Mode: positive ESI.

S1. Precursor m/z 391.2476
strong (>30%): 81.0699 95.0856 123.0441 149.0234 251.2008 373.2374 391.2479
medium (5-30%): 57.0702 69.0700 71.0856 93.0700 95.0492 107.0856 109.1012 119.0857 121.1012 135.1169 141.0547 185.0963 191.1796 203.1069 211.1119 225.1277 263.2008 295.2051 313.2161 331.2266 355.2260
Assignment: Composition C23H35O5+; not identified further. Likely class: Prenol lipids. (p = 1.00). RT 6.6 min.
Peaks: 391.2479 precursor; 373.2374 C23H33O4+ (loss of H2O); 355.2260 C23H31O3+ (loss of 2 H2O); 331.2266 C21H31O3+ (loss of C2H4O2); 313.2161 C21H29O2+ (loss of C2H6O3); 295.2051 C21H27O+ (loss of C2H8O4); 263.2008 C17H27O2+ (loss of C6H8O3); 251.2008 C16H27O2+ (loss of C7H8O3); 211.1119 C15H15O+ (loss of C8H20O4); 203.1069 C13H15O2+ (loss of C10H20O3); 191.1796 C14H23+; 185.0963 C13H13O+; 149.0234 C8H5O3+; 141.0547 C7H9O3+; 123.0441 C7H7O2+; 119.0857 C9H11+; 109.1012 C8H13+; 107.0856 C8H11+; 95.0856 C7H11+; 95.0492 C6H7O+; 93.0700 C7H9+; 81.0699 C6H9+; 71.0856 C5H11+; 69.0700 C5H9+; 57.0702 C4H9+

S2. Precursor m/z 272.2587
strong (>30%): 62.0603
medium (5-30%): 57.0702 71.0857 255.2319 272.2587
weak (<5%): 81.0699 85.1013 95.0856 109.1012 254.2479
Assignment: N-acylethanolamine; NAE 14:0; C16H33NO2; [M+H]+. The spectrum gives chain length, not branching or attachment site. RT 6.7 min.
Peaks: 272.2587 precursor; 255.2319 C16H31O2+ (loss of NH3); 95.0856 C7H11+ (loss of C9H23NO2); 71.0857 C5H11+; 62.0603 C2H8NO+; 57.0702 C4H9+

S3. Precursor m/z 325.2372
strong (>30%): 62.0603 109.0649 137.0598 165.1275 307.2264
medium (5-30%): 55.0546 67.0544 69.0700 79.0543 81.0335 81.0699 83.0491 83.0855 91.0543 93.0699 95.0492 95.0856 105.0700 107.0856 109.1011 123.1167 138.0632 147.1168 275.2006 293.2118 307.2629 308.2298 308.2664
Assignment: Likely formula C19H32O4 ([M+H]+, ion C19H33O4+). (p = 0.93). RT 6.7 min.
Peaks: 307.2264 C19H31O3+ (loss of H2O); 293.2118 C18H29O3+ (loss of CH4O); 275.2006 C18H27O2+ (loss of CH6O2); 165.1275 C11H17O+ (loss of C8H16O3); 137.0598 C8H9O2+ (loss of C11H24O2); 123.1167 C9H15+; 109.1011 C8H13+; 109.0649 C7H9O+; 107.0856 C8H11+; 105.0700 C8H9+; 95.0856 C7H11+; 95.0492 C6H7O+; 93.0699 C7H9+; 91.0543 C7H7+; 83.0855 C6H11+; 83.0491 C5H7O+; 81.0699 C6H9+; 81.0335 C5H5O+; 79.0543 C6H7+; 69.0700 C5H9+; 67.0544 C5H7+; 55.0546 C4H7+

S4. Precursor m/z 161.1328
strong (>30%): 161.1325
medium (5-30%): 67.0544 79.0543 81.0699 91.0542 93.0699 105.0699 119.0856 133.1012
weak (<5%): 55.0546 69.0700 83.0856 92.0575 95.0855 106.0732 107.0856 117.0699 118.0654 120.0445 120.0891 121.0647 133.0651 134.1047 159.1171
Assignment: Composition C12H17+; not identified further. (p = 0.99). RT 6.7 min.
Peaks: 161.1325 precursor; 119.0856 C9H11+ (loss of C3H6); 117.0699 C9H9+ (loss of C3H8); 107.0856 C8H11+ (loss of C4H6); 105.0699 C8H9+ (loss of C4H8); 95.0855 C7H11+ (loss of C5H6); 93.0699 C7H9+ (loss of C5H8); 91.0542 C7H7+ (loss of C5H10); 81.0699 C6H9+ (loss of C6H8); 79.0543 C6H7+ (loss of C6H10); 69.0700 C5H9+ (loss of C7H8); 67.0544 C5H7+ (loss of C7H10)

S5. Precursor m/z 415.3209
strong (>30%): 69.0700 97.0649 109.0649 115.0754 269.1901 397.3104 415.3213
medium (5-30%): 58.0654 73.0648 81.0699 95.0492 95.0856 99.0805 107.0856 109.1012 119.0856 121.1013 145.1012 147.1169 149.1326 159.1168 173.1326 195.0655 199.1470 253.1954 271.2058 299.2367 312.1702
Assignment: Composition C27H43O3+; not identified further. Likely class: Steroids and steroid derivatives. (p = 1.00). RT 6.5 min.
Peaks: 415.3213 precursor; 397.3104 C27H41O2+ (loss of H2O); 299.2367 C21H31O+ (loss of C6H12O2); 271.2058 C19H27O+ (loss of C8H16O2); 269.1901 C19H25O+ (loss of C8H18O2); 253.1954 C19H25+ (loss of C8H18O3); 173.1326 C13H17+; 159.1168 C12H15+; 149.1326 C11H17+; 145.1012 C11H13+; 119.0856 C9H11+; 115.0754 C6H11O2+; 109.1012 C8H13+; 109.0649 C7H9O+; 107.0856 C8H11+; 99.0805 C6H11O+; 97.0649 C6H9O+; 95.0856 C7H11+; 95.0492 C6H7O+; 81.0699 C6H9+; 73.0648 C4H9O+; 69.0700 C5H9+

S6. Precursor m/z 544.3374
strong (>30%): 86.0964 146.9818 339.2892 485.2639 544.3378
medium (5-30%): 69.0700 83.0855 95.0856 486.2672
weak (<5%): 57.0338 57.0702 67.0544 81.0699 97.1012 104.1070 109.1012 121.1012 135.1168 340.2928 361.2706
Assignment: Lipid LPC 18:1 (C26H52NO7P, [M+Na]+); chains and positions are not fixed. (p = 0.91). RT 6.5 min.
Peaks: 544.3378 precursor; 485.2639 C23H43NaO7P+ (loss of C3H9N); 339.2892 C21H39O3+; 146.9818 C2H5NaO4P+; 97.1012 C7H13+; 95.0856 C7H11+; 86.0964 C5H12N+; 83.0855 C6H11+; 81.0699 C6H9+; 69.0700 C5H9+

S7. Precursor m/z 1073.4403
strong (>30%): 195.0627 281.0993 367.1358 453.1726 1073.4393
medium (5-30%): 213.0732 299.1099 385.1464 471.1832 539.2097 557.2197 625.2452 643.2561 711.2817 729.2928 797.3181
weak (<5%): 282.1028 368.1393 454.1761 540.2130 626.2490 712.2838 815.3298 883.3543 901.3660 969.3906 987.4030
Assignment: Likely formula C48H74O25 ([M+Na]+, ion C48H74NaO25+). Likely class: Carboxylic acids and derivatives. (p = 0.92). RT 6.5 min.
Ranked candidates for C48H74O25 [M+Na]+: CC(O)CC(=O)OC(C)CC(=O)OC(C)CC(=O)OC(C)CC(=O)OC(C)CC(=O)OC(C)CC(=O)OC(C)CC(=O)OC(C)CC(=O)OC(C)CC(=O)OC(C)CC(=O)OC(C)CC(=O)OC(C)CC(=O)O (in silico), p=0.22; something else, p=0.78
Peaks: 1073.4393 precursor; 815.3298 C36H56NaO19+; 797.3181 C36H54NaO18+; 729.2928 C32H50NaO17+; 711.2817 C32H48NaO16+; 643.2561 C28H44NaO15+; 625.2452 C28H42NaO14+; 471.1832 C20H32NaO11+; 453.1726 C20H30NaO10+; 385.1464 C16H26NaO9+; 367.1358 C16H24NaO8+; 299.1099 C12H20NaO7+; 281.0993 C12H18NaO6+; 213.0732 C8H14NaO5+; 195.0627 C8H12NaO4+

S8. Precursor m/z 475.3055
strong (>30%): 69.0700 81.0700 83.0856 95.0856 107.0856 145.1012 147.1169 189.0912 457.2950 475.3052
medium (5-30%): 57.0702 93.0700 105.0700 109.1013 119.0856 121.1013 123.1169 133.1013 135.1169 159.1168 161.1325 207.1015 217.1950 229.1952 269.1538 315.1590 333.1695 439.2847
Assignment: Composition C28H43O6+; not identified further. (p = 0.99). RT 6.5 min.
Peaks: 475.3052 precursor; 457.2950 C28H41O5+ (loss of H2O); 439.2847 C28H39O4+ (loss of 2 H2O); 333.1695 C19H25O5+ (loss of C9H18O); 315.1590 C19H23O4+ (loss of C9H20O2); 269.1538 C18H21O2+; 229.1952 C17H25+; 217.1950 C16H25+; 207.1015 C12H15O3+; 189.0912 C12H13O2+; 161.1325 C12H17+; 159.1168 C12H15+; 145.1012 C11H13+; 123.1169 C9H15+; 119.0856 C9H11+; 109.1013 C8H13+; 107.0856 C8H11+; 105.0700 C8H9+; 95.0856 C7H11+; 93.0700 C7H9+; 83.0856 C6H11+; 81.0700 C6H9+; 69.0700 C5H9+; 57.0702 C4H9+

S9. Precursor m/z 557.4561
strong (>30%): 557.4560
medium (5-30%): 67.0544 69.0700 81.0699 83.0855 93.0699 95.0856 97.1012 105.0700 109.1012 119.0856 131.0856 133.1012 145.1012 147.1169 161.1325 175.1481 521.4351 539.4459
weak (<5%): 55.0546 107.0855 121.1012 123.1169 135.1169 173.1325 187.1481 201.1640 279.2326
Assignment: Composition C36H61O4+; not identified further. Likely class: Fatty Acyls. (p = 1.00). RT 6.5 min.
Peaks: 557.4560 precursor; 539.4459 C36H59O3+ (loss of H2O); 521.4351 C36H57O2+ (loss of 2 H2O); 279.2326 C18H31O2+; 201.1640 C15H21+; 187.1481 C14H19+; 175.1481 C13H19+; 173.1325 C13H17+; 161.1325 C12H17+; 145.1012 C11H13+; 131.0856 C10H11+; 123.1169 C9H15+; 119.0856 C9H11+; 109.1012 C8H13+; 107.0855 C8H11+; 105.0700 C8H9+; 97.1012 C7H13+; 95.0856 C7H11+; 93.0699 C7H9+; 83.0855 C6H11+; 81.0699 C6H9+; 69.0700 C5H9+; 67.0544 C5H7+; 55.0546 C4H7+

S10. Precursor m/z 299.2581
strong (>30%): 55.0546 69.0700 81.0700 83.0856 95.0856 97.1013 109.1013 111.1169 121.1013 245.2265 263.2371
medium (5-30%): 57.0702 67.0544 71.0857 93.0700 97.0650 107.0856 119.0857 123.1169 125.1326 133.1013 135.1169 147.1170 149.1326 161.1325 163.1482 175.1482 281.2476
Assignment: Composition C18H35O3+; not identified further. (p = 1.00). RT 6.6 min.
Peaks: 281.2476 C18H33O2+ (loss of H2O); 263.2371 C18H31O+ (loss of 2 H2O); 245.2265 C18H29+ (loss of 3 H2O); 163.1482 C12H19+ (loss of C6H16O3); 161.1325 C12H17+ (loss of C6H18O3); 149.1326 C11H17+ (loss of C7H18O3); 125.1326 C9H17+ (loss of C9H18O3); 123.1169 C9H15+ (loss of C9H20O3); 119.0857 C9H11+ (loss of C9H24O3); 111.1169 C8H15+ (loss of C10H20O3); 109.1013 C8H13+ (loss of C10H22O3); 107.0856 C8H11+ (loss of C10H24O3); 97.1013 C7H13+; 97.0650 C6H9O+; 95.0856 C7H11+; 93.0700 C7H9+; 83.0856 C6H11+; 81.0700 C6H9+; 71.0857 C5H11+; 69.0700 C5H9+; 67.0544 C5H7+; 57.0702 C4H9+; 55.0546 C4H7+

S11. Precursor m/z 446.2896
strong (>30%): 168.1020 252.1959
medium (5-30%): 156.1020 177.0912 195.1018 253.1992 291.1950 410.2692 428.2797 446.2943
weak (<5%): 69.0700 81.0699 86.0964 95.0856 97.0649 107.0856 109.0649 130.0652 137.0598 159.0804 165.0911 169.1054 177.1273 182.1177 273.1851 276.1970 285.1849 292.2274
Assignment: Ion formula probably C26H40NO5+. (p = 0.78). RT 6.6 min.
Peaks: 446.2943 precursor; 428.2797 C26H38NO4+ (loss of H2O); 410.2692 C26H36NO3+ (loss of 2 H2O); 292.2274 C18H30NO2+ (loss of C8H10O3); 291.1950 C18H27O3+ (loss of C8H13NO2); 252.1959 C15H26NO2+ (loss of C11H14O3); 195.1018 C11H15O3+; 177.0912 C11H13O2+; 168.1020 C9H14NO2+; 156.1020 C8H14NO2+

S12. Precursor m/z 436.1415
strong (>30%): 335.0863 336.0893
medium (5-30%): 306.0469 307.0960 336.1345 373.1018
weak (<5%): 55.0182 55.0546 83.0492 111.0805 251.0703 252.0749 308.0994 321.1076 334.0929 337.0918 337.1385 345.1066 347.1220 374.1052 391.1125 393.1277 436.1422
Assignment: Unknown. RT 6.6 min.

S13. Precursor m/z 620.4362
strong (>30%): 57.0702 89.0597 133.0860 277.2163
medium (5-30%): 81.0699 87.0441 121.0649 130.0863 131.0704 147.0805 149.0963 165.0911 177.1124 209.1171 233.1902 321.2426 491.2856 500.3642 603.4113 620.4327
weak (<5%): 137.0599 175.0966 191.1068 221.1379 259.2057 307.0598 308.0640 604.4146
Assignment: Composition C32H62NO10+; not identified further. (p = 1.00). RT 6.7 min.
Peaks: 620.4327 precursor; 603.4113 C32H59O10+ (loss of NH3); 491.2856 C24H43O10+ (loss of C8H19N); 321.2426 C20H33O3+; 277.2163 C18H29O2+; 259.2057 C18H27O+; 233.1902 C16H25O+; 221.1379 C10H21O5+; 209.1171 C12H17O3+; 191.1068 C12H15O2+; 177.1124 C8H17O4+; 175.0966 C8H15O4+; 165.0911 C10H13O2+; 149.0963 C10H13O+; 147.0805 C10H11O+; 137.0599 C8H9O2+; 131.0704 C6H11O3+; 121.0649 C8H9O+; 89.0597 C4H9O2+; 87.0441 C4H7O2+; 81.0699 C6H9+; 57.0702 C4H9+

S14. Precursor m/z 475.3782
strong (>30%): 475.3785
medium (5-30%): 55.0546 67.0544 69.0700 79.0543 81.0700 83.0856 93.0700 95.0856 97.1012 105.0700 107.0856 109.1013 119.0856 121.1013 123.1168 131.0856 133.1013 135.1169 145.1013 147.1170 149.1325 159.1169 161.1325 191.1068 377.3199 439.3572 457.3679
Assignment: Composition C30H51O4+; not identified further. (p = 0.99). RT 6.5 min.
Peaks: 475.3785 precursor; 457.3679 C30H49O3+ (loss of H2O); 439.3572 C30H47O2+ (loss of 2 H2O); 377.3199 C28H41+ (loss of C2H10O4); 191.1068 C12H15O2+; 161.1325 C12H17+; 159.1169 C12H15+; 149.1325 C11H17+; 145.1013 C11H13+; 131.0856 C10H11+; 123.1168 C9H15+; 119.0856 C9H11+; 109.1013 C8H13+; 107.0856 C8H11+; 105.0700 C8H9+; 97.1012 C7H13+; 95.0856 C7H11+; 93.0700 C7H9+; 83.0856 C6H11+; 81.0700 C6H9+; 79.0543 C6H7+; 69.0700 C5H9+; 67.0544 C5H7+; 55.0546 C4H7+

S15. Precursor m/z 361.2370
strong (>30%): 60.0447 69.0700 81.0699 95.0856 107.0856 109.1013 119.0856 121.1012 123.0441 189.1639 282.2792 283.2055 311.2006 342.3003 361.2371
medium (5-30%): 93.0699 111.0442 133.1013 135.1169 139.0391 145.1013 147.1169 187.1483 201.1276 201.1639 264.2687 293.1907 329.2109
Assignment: Composition C22H33O4+; not identified further. Likely class: Prenol lipids. (p = 1.00). RT 6.6 min.
Peaks: 361.2371 precursor; 329.2109 C21H29O3+ (loss of CH4O); 311.2006 C21H27O2+ (loss of CH6O2); 293.1907 C21H25O+ (loss of CH8O3); 283.2055 C20H27O+ (loss of C2H6O3); 201.1639 C15H21+ (loss of C7H12O4); 201.1276 C14H17O+ (loss of C8H16O3); 189.1639 C14H21+ (loss of C8H12O4); 187.1483 C14H19+ (loss of C8H14O4); 145.1013 C11H13+; 139.0391 C7H7O3+; 123.0441 C7H7O2+; 119.0856 C9H11+; 111.0442 C6H7O2+; 109.1013 C8H13+; 107.0856 C8H11+; 95.0856 C7H11+; 93.0699 C7H9+; 81.0699 C6H9+; 69.0700 C5H9+

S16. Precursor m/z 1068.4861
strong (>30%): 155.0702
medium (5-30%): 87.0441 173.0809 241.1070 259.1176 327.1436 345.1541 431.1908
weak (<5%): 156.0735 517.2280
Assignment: Likely formula C48H74O25 ([M+NH4]+, ion C48H78NO25+). Likely class: Carboxylic acids and derivatives. (p = 0.90). RT 6.5 min.
Ranked candidates for C48H74O25 [M+NH4]+: CC(O)CC(=O)OC(C)CC(=O)OC(C)CC(=O)OC(C)CC(=O)OC(C)CC(=O)OC(C)CC(=O)OC(C)CC(=O)OC(C)CC(=O)OC(C)CC(=O)OC(C)CC(=O)OC(C)CC(=O)OC(C)CC(=O)O (in silico), p=0.21; something else, p=0.79
Peaks: 431.1908 C20H31O10+; 345.1541 C16H25O8+; 327.1436 C16H23O7+; 259.1176 C12H19O6+; 241.1070 C12H17O5+; 173.0809 C8H13O4+; 155.0702 C8H11O3+; 87.0441 C4H7O2+

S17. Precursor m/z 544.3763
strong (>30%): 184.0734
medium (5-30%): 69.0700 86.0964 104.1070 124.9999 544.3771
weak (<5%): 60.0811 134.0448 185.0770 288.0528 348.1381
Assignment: Composition C29H55NO6P+; not identified further. (p = 0.97). RT 6.7 min.
Ranked candidates for C29H55NO6P [M]+: CC1CC=CCCC=CCCCCCCCCCCCCC(OP(=O)(O)OCC[N+](C)(C)C)CC(=O)O1, p=0.11; something else, p=0.89
Peaks: 544.3771 precursor; 184.0734 C5H15NO4P+; 124.9999 C2H6O4P+; 104.1070 C5H14NO+; 86.0964 C5H12N+; 69.0700 C5H9+; 60.0811 C3H10N+

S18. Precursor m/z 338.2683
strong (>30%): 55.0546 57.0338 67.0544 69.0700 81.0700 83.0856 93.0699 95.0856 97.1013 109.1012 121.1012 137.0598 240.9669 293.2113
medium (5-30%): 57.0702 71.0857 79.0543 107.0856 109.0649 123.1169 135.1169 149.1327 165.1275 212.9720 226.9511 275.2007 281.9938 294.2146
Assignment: Composition C20H36NO3+; not identified further. (p = 0.99). RT 6.6 min.
Peaks: 293.2113 C18H29O3+ (loss of C2H7N); 275.2007 C18H27O2+ (loss of C2H9NO); 165.1275 C11H17O+ (loss of C9H19NO2); 149.1327 C11H17+ (loss of C9H19NO3); 137.0598 C8H9O2+; 123.1169 C9H15+; 109.1012 C8H13+; 109.0649 C7H9O+; 107.0856 C8H11+; 97.1013 C7H13+; 95.0856 C7H11+; 93.0699 C7H9+; 83.0856 C6H11+; 81.0700 C6H9+; 79.0543 C6H7+; 71.0857 C5H11+; 69.0700 C5H9+; 67.0544 C5H7+; 57.0702 C4H9+; 57.0338 C3H5O+; 55.0546 C4H7+

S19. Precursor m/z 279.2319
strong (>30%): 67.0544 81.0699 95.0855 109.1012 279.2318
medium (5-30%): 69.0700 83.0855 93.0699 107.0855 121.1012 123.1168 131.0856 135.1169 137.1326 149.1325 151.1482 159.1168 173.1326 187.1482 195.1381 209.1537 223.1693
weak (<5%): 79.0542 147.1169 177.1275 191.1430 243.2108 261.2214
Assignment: Composition C18H31O2+; not identified further. Likely class: Fatty Acyls. (p = 1.00). RT 6.5 min.
Peaks: 279.2318 precursor; 261.2214 C18H29O+ (loss of H2O); 243.2108 C18H27+ (loss of 2 H2O); 223.1693 C14H23O2+ (loss of C4H8); 209.1537 C13H21O2+ (loss of C5H10); 195.1381 C12H19O2+ (loss of C6H12); 191.1430 C13H19O+ (loss of C5H12O); 177.1275 C12H17O+ (loss of C6H14O); 151.1482 C11H19+ (loss of C7H12O2); 149.1325 C11H17+ (loss of C7H14O2); 137.1326 C10H17+ (loss of C8H14O2); 131.0856 C10H11+ (loss of C8H20O2); 123.1168 C9H15+ (loss of C9H16O2); 109.1012 C8H13+ (loss of C10H18O2); 107.0855 C8H11+ (loss of C10H20O2); 95.0855 C7H11+ (loss of C11H20O2); 93.0699 C7H9+ (loss of C11H22O2); 83.0855 C6H11+ (loss of C12H20O2); 81.0699 C6H9+ (loss of C12H22O2); 79.0542 C6H7+; 69.0700 C5H9+; 67.0544 C5H7+

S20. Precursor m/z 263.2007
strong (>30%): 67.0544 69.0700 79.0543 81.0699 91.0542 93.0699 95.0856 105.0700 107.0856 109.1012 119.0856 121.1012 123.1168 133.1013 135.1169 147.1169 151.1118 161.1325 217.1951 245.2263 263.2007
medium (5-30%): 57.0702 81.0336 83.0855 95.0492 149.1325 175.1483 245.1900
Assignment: Composition C17H27O2+; not identified further. Likely class: Fatty Acyls. (p = 1.00). RT 6.6 min.
Peaks: 263.2007 precursor; 245.1900 C17H25O+ (loss of H2O); 217.1951 C16H25+ (loss of CH2O2); 175.1483 C13H19+ (loss of C4H8O2); 161.1325 C12H17+ (loss of C5H10O2); 151.1118 C10H15O+ (loss of C7H12O); 149.1325 C11H17+ (loss of C6H10O2); 123.1168 C9H15+ (loss of C8H12O2); 119.0856 C9H11+ (loss of C8H16O2); 109.1012 C8H13+ (loss of C9H14O2); 107.0856 C8H11+ (loss of C9H16O2); 105.0700 C8H9+ (loss of C9H18O2); 95.0856 C7H11+ (loss of C10H16O2); 95.0492 C6H7O+ (loss of C11H20O); 93.0699 C7H9+ (loss of C10H18O2); 91.0542 C7H7+ (loss of C10H20O2); 83.0855 C6H11+ (loss of C11H16O2); 81.0699 C6H9+ (loss of C11H18O2); 81.0336 C5H5O+ (loss of C12H22O); 79.0543 C6H7+ (loss of C11H20O2); 69.0700 C5H9+ (loss of C12H18O2); 67.0544 C5H7+ (loss of C12H20O2); 57.0702 C4H9+

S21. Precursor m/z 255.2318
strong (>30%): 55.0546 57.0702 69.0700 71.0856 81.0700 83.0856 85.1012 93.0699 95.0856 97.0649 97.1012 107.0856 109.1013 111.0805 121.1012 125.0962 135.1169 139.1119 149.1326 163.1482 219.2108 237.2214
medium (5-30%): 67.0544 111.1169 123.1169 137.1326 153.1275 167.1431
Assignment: Composition C16H31O2+; not identified further. Likely class: Fatty Acyls. (p = 1.00). RT 6.6 min.
Peaks: 237.2214 C16H29O+ (loss of H2O); 219.2108 C16H27+ (loss of 2 H2O); 167.1431 C11H19O+ (loss of C5H12O); 153.1275 C10H17O+ (loss of C6H14O); 139.1119 C9H15O+ (loss of C7H16O); 137.1326 C10H17+ (loss of C6H14O2); 125.0962 C8H13O+ (loss of C8H18O); 123.1169 C9H15+ (loss of C7H16O2); 111.1169 C8H15+ (loss of C8H16O2); 111.0805 C7H11O+ (loss of C9H20O); 109.1013 C8H13+ (loss of C8H18O2); 107.0856 C8H11+ (loss of C8H20O2); 97.1012 C7H13+ (loss of C9H18O2); 97.0649 C6H9O+ (loss of C10H22O); 95.0856 C7H11+ (loss of C9H20O2); 93.0699 C7H9+ (loss of C9H22O2); 85.1012 C6H13+ (loss of C10H18O2); 83.0856 C6H11+ (loss of C10H20O2); 81.0700 C6H9+ (loss of C10H22O2); 71.0856 C5H11+ (loss of C11H20O2); 69.0700 C5H9+ (loss of C11H22O2); 67.0544 C5H7+ (loss of C11H24O2); 57.0702 C4H9+ (loss of C12H22O2); 55.0546 C4H7+

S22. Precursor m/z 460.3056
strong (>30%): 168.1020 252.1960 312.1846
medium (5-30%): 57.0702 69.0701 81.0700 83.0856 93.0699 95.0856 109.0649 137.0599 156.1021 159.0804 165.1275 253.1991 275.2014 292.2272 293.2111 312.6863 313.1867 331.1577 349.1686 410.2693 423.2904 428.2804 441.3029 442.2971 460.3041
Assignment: Composition C27H42NO5+; not identified further. (p = 0.94). RT 6.6 min.
Peaks: 460.3041 precursor; 428.2804 C26H38NO4+ (loss of CH4O); 410.2693 C26H36NO3+ (loss of CH6O2); 293.2111 C18H29O3+ (loss of C9H13NO2); 292.2272 C18H30NO2+ (loss of C9H12O3); 275.2014 C18H27O2+ (loss of C9H15NO3); 252.1960 C15H26NO2+; 168.1020 C9H14NO2+; 165.1275 C11H17O+; 159.0804 C11H11O+; 156.1021 C8H14NO2+; 137.0599 C8H9O2+; 109.0649 C7H9O+; 95.0856 C7H11+; 93.0699 C7H9+; 83.0856 C6H11+; 81.0700 C6H9+; 69.0701 C5H9+; 57.0702 C4H9+

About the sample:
Species: Alternaria
MS platform: Q Exactive
Extract: ethyl acetate
Time: 3 weeks
Material: fungal culture extract
Method: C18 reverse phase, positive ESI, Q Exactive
Title: Chemical and Genetic Fungal Diversity
Tags: LCMS, ALTERNARIA
Repository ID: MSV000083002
